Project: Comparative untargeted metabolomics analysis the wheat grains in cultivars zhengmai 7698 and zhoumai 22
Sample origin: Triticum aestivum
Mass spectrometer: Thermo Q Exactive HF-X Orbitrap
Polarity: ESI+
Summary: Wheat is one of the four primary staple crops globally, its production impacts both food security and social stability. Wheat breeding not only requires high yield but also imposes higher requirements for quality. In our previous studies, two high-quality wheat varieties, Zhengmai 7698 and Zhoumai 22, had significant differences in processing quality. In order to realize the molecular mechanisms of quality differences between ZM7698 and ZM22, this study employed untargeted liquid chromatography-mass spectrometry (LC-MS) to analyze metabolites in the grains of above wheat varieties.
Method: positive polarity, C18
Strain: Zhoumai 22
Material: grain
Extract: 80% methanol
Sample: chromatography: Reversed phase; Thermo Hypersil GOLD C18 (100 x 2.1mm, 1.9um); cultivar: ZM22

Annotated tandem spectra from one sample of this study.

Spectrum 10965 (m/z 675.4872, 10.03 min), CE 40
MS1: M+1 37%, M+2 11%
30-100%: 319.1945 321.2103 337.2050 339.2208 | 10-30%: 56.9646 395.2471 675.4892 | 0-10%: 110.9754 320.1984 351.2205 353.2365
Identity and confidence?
Not annotated.

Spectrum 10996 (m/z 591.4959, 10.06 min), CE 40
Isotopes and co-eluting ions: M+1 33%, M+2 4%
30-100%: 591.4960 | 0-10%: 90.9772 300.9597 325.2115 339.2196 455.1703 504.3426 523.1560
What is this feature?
Unassigned.

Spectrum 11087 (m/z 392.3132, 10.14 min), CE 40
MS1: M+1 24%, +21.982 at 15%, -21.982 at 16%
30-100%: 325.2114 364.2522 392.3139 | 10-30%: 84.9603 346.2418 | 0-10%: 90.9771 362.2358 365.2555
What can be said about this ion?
Not annotated.

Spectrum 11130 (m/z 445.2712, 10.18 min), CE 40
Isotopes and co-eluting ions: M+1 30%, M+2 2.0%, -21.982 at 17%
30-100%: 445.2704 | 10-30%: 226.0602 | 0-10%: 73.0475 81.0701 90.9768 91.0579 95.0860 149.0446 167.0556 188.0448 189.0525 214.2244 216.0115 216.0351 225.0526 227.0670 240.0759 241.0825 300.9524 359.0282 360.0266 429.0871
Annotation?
Likely formula C28H38O3 ([M+Na]+, ion C28H38NaO3+). (p = 0.93).
Peaks:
81.0701 C6H9+
95.0860 C7H11+
188.0448 C9H9NaO3+•
189.0525 C9H10NaO3+
225.0526 C12H10NaO3+
226.0602 C12H11NaO3+•
240.0759 C13H13NaO3+•
445.2704 C28H38NaO3+ precursor

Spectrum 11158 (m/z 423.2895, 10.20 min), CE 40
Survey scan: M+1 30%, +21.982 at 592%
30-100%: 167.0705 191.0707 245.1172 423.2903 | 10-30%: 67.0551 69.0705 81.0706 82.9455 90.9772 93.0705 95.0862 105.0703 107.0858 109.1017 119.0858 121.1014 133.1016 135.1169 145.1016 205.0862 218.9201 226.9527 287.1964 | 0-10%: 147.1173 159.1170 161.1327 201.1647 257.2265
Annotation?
Composition C28H39O3+; not identified further. (p = 0.94).
Peaks:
67.0551 C5H7+
69.0705 C5H9+
81.0706 C6H9+
93.0705 C7H9+
95.0862 C7H11+
105.0703 C8H9+
107.0858 C8H11+
109.1017 C8H13+
119.0858 C9H11+
121.1014 C9H13+
133.1016 C10H13+
135.1169 C10H15+
145.1016 C11H13+
147.1173 C11H15+
159.1170 C12H15+
161.1327 C12H17+
167.0705 C9H11O3+
191.0707 C11H11O3+
201.1647 C15H21+
205.0862 C12H13O3+
245.1172 C15H17O3+
257.2265 C19H29+
423.2903 C28H39O3+ precursor

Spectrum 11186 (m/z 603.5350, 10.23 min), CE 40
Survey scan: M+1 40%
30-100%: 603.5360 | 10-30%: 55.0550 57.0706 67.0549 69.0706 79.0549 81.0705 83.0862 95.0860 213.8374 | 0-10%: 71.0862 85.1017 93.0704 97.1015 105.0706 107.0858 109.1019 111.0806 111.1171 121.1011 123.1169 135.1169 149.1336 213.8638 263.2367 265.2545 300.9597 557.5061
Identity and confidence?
Likely formula C39H72O5 ([M+H-H2O]+, ion C39H71O4+). Likely class: Glycerolipids. (p = 0.92).
Peaks:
55.0550 C4H7+
57.0706 C4H9+
67.0549 C5H7+
69.0706 C5H9+
71.0862 C5H11+
79.0549 C6H7+
81.0705 C6H9+
83.0862 C6H11+
85.1017 C6H13+
93.0704 C7H9+
95.0860 C7H11+
97.1015 C7H13+
105.0706 C8H9+
107.0858 C8H11+
109.1019 C8H13+
111.0806 C7H11O+
111.1171 C8H15+
121.1011 C9H13+
123.1169 C9H15+
135.1169 C10H15+
149.1336 C11H17+
603.5360 C39H71O4+ precursor

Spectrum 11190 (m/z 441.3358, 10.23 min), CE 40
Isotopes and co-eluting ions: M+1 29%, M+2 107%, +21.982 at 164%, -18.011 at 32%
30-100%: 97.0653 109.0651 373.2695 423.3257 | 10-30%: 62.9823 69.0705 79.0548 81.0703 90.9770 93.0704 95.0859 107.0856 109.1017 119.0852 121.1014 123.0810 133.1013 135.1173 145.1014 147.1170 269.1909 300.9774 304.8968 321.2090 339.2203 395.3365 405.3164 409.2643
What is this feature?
Best ion formula, uncertain: C29H45O3+. Likely class: Steroids and steroid derivatives. (p = 0.78).
Peaks:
69.0705 C5H9+
79.0548 C6H7+
81.0703 C6H9+
93.0704 C7H9+
95.0859 C7H11+
97.0653 C6H9O+
107.0856 C8H11+
109.0651 C7H9O+
109.1017 C8H13+
119.0852 C9H11+
121.1014 C9H13+
123.0810 C8H11O+
133.1013 C10H13+
135.1173 C10H15+
145.1014 C11H13+
147.1170 C11H15+
269.1909 C19H25O+
405.3164 C29H41O+ loss of 2 H2O
423.3257 C29H43O2+ loss of H2O

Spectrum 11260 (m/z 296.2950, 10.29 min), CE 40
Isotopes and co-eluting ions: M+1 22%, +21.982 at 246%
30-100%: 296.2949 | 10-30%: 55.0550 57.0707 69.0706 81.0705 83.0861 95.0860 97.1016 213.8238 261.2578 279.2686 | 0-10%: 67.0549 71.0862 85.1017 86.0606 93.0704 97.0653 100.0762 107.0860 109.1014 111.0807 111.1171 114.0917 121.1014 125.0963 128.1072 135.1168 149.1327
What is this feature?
Level 3: related to FA 18:1 amide, with +CH2 (+14.0157 Da). 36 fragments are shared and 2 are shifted. So [M+H]+ of C19H37NO. Probably one more CH2 (methylated form or homolog); the site is not known.
Peaks:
55.0550 C4H7+
57.0707 C4H9+
67.0549 C5H7+
69.0706 C5H9+
71.0862 C5H11+
81.0705 C6H9+
83.0861 C6H11+
85.1017 C6H13+
86.0606 C4H8NO+
93.0704 C7H9+
95.0860 C7H11+
97.0653 C6H9O+
97.1016 C7H13+
100.0762 C5H10NO+
107.0860 C8H11+
109.1014 C8H13+
111.0807 C7H11O+
111.1171 C8H15+
114.0917 C6H12NO+
121.1014 C9H13+
125.0963 C8H13O+
128.1072 C7H14NO+
135.1168 C10H15+
149.1327 C11H17+
261.2578 C19H33+ loss of H2O + NH3
279.2686 C19H35O+ loss of NH3
296.2949 C19H38NO+ precursor

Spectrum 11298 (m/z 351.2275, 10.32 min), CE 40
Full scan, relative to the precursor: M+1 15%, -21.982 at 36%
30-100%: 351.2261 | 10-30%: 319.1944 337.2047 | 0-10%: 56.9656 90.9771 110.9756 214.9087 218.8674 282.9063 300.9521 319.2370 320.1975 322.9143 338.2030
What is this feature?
Unknown.

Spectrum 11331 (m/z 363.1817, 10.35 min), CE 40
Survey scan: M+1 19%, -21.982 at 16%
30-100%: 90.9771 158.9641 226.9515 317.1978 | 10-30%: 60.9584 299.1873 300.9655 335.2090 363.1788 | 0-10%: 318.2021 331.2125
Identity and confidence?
Unassigned.

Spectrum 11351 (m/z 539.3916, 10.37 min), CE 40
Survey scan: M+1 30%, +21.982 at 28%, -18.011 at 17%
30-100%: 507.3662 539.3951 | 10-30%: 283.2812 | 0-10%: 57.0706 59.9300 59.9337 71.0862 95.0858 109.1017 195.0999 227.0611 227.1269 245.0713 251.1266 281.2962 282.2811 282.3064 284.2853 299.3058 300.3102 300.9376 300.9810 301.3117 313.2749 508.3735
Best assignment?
Likely formula C29H56O7 ([M+Na]+, ion C29H56NaO7+). Likely class: Glycerolipids. (p = 0.98).
Peaks:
57.0706 C4H9+
71.0862 C5H11+
95.0858 C7H11+
109.1017 C8H13+
195.0999 C9H16NaO3+
227.1269 C10H20NaO4+
251.1266 C12H20NaO4+
313.2749 C19H37O3+
507.3662 C28H52NaO6+ loss of CH4O
539.3951 C29H56NaO7+ precursor

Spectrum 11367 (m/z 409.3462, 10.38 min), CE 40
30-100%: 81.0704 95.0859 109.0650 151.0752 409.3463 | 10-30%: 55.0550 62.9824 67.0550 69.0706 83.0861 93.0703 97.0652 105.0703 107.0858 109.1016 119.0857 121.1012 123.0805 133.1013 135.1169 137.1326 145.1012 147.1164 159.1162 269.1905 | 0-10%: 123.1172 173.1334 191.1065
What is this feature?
Composition C29H45O+; not identified further. This ion alone may not settle the call. (p = 0.94).
Peaks:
55.0550 C4H7+
67.0550 C5H7+
69.0706 C5H9+
81.0704 C6H9+
83.0861 C6H11+
93.0703 C7H9+
95.0859 C7H11+
97.0652 C6H9O+
105.0703 C8H9+
107.0858 C8H11+
109.0650 C7H9O+
109.1016 C8H13+
119.0857 C9H11+
121.1012 C9H13+
123.0805 C8H11O+
123.1172 C9H15+
133.1013 C10H13+
135.1169 C10H15+
137.1326 C10H17+
145.1012 C11H13+
147.1164 C11H15+
173.1334 C13H17+
269.1905 C19H25O+
409.3463 C29H45O+ precursor

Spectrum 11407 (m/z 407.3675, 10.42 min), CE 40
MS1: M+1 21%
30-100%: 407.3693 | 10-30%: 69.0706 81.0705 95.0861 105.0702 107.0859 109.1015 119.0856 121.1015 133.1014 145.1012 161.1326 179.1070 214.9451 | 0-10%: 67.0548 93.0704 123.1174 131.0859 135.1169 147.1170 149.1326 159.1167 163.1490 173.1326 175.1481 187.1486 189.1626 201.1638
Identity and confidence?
Composition C30H47+; not identified further. (p = 0.97).
Peaks:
67.0548 C5H7+
69.0706 C5H9+
81.0705 C6H9+
93.0704 C7H9+
95.0861 C7H11+
105.0702 C8H9+
107.0859 C8H11+
109.1015 C8H13+
119.0856 C9H11+
121.1015 C9H13+
123.1174 C9H15+
131.0859 C10H11+
133.1014 C10H13+
135.1169 C10H15+
145.1012 C11H13+
147.1170 C11H15+
149.1326 C11H17+
159.1167 C12H15+
161.1326 C12H17+
163.1490 C12H19+
173.1326 C13H17+
175.1481 C13H19+
187.1486 C14H19+
201.1638 C15H21+
407.3693 C30H47+ precursor

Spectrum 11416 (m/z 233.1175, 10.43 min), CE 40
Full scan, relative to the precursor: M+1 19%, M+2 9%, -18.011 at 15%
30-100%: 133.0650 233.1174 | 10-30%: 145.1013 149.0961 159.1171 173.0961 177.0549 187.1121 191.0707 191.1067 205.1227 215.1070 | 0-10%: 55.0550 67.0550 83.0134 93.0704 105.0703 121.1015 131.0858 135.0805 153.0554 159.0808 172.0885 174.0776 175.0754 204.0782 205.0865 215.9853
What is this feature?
Composition C14H17O3+; not identified further. (p = 1.00).
Peaks:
55.0550 C4H7+
67.0550 C5H7+
83.0134 C4H3O2+
93.0704 C7H9+
105.0703 C8H9+
121.1015 C9H13+
131.0858 C10H11+
133.0650 C9H9O+
135.0805 C9H11O+ loss of C5H6O2
145.1013 C11H13+ loss of C3H4O3
149.0961 C10H13O+ loss of C4H4O2
153.0554 C8H9O3+ loss of C6H8
159.0808 C11H11O+ loss of C3H6O2
159.1171 C12H15+ loss of C2H2O3
172.0885 C12H12O+•
173.0961 C12H13O+ loss of C2H4O2
175.0754 C11H11O2+ loss of C3H6O
177.0549 C10H9O3+ loss of C4H8
187.1121 C13H15O+ loss of CH2O2
191.0707 C11H11O3+ loss of C3H6
191.1067 C12H15O2+ loss of C2H2O
204.0782 C12H12O3+•
205.0865 C12H13O3+ loss of C2H4
205.1227 C13H17O2+ loss of CO
215.1070 C14H15O2+ loss of H2O
233.1174 C14H17O3+ precursor

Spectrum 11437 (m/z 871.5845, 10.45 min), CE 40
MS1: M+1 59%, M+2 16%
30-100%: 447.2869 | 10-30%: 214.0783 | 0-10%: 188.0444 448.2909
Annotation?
Composition C56H80NaO6+; not identified further. (p = 0.95).
Peaks:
214.0783 C17H10+•
447.2869 C28H40NaO3+

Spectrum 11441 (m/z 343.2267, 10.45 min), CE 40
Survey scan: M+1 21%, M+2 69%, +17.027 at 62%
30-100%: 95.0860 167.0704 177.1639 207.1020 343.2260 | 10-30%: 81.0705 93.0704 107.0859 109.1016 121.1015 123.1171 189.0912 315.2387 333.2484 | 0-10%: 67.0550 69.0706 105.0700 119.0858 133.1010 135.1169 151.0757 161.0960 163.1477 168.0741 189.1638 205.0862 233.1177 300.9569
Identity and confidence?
Composition C22H31O3+; not identified further. (p = 0.99).
Peaks:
67.0550 C5H7+
69.0706 C5H9+
81.0705 C6H9+
93.0704 C7H9+
95.0860 C7H11+
105.0700 C8H9+
107.0859 C8H11+
109.1016 C8H13+
119.0858 C9H11+
121.1015 C9H13+
123.1171 C9H15+
133.1010 C10H13+
135.1169 C10H15+
151.0757 C9H11O2+
161.0960 C11H13O+
163.1477 C12H19+
167.0704 C9H11O3+
177.1639 C13H21+
189.0912 C12H13O2+
189.1638 C14H21+
205.0862 C12H13O3+
207.1020 C12H15O3+
233.1177 C14H17O3+
343.2260 C22H31O3+ precursor

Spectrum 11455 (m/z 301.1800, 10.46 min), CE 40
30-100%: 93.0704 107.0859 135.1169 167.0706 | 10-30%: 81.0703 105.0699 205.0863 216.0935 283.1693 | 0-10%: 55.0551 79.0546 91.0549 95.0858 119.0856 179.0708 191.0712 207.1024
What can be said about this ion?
Composition C19H25O3+; not identified further. (p = 0.98).
Peaks:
55.0551 C4H7+
79.0546 C6H7+
81.0703 C6H9+
91.0549 C7H7+
93.0704 C7H9+
95.0858 C7H11+
105.0699 C8H9+
107.0859 C8H11+
119.0856 C9H11+
135.1169 C10H15+
167.0706 C9H11O3+
179.0708 C10H11O3+
191.0712 C11H11O3+
205.0863 C12H13O3+ loss of C7H12
207.1024 C12H15O3+ loss of C7H10
283.1693 C19H23O2+ loss of H2O

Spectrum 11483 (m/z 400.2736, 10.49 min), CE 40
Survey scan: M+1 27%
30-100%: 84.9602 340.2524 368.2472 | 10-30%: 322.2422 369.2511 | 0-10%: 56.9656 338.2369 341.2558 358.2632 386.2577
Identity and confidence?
No annotation.

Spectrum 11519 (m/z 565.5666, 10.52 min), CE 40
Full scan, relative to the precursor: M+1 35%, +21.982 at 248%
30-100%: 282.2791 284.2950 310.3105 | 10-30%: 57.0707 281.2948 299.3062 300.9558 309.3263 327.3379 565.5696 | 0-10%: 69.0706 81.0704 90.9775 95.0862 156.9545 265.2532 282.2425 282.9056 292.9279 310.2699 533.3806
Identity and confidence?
Likely formula C36H72N2O2 ([M+H]+, ion C36H73N2O2+). (p = 0.96).
Peaks:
57.0707 C4H9+
69.0706 C5H9+
81.0704 C6H9+
95.0862 C7H11+
265.2532 C18H33O+
282.2791 C18H36NO+
284.2950 C18H38NO+
299.3062 C18H39N2O+
309.3263 C20H41N2+
310.3105 C20H40NO+
327.3379 C20H43N2O+
565.5696 C36H73N2O2+ precursor
Possible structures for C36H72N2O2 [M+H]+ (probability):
N-[2-(hexadecanoylamino)ethyl]octadecanamide, CCCCCCCCCCCCCCCCCC(=O)NCCNC(=O)CCCCCCCCCCCCCCC: 44%
CCCCCCCCCCCCCCCCCC(=O)NC(C)NC(=O)CCCCCCCCCCCCCCC (in silico): 3%
not listed: 53%

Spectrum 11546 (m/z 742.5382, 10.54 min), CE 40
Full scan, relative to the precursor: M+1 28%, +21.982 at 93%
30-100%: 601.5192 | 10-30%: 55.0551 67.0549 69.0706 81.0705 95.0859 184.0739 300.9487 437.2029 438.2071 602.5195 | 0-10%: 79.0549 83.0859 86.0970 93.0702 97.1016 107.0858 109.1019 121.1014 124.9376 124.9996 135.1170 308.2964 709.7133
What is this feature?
Composition C41H77NO8P+; not identified further. Likely class: Glycerophospholipids. (p = 1.00).
Peaks:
55.0551 C4H7+
67.0549 C5H7+
69.0706 C5H9+
79.0549 C6H7+
81.0705 C6H9+
83.0859 C6H11+
86.0970 C5H12N+
93.0702 C7H9+
95.0859 C7H11+
97.1016 C7H13+
107.0858 C8H11+
109.1019 C8H13+
121.1014 C9H13+
124.9996 C2H6O4P+
135.1170 C10H15+
184.0739 C5H15NO4P+
308.2964 C20H38NO+
601.5192 C39H69O4+

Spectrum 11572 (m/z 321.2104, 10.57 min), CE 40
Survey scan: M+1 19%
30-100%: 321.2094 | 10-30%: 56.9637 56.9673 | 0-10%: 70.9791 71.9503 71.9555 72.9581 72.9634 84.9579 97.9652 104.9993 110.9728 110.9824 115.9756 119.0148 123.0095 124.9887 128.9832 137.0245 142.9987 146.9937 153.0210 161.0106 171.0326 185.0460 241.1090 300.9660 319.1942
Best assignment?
No confident match or formula.

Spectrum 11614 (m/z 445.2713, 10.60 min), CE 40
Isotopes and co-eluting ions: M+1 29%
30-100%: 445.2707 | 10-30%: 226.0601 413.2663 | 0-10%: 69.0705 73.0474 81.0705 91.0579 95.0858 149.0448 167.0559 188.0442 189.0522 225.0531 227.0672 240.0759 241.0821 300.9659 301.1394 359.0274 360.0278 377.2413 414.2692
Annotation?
Likely formula C28H38O3 ([M+Na]+, ion C28H38NaO3+). (p = 0.93).
Peaks:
69.0705 C5H9+
81.0705 C6H9+
95.0858 C7H11+
188.0442 C9H9NaO3+•
189.0522 C9H10NaO3+
225.0531 C12H10NaO3+
226.0601 C12H11NaO3+•
240.0759 C13H13NaO3+•
445.2707 C28H38NaO3+ precursor
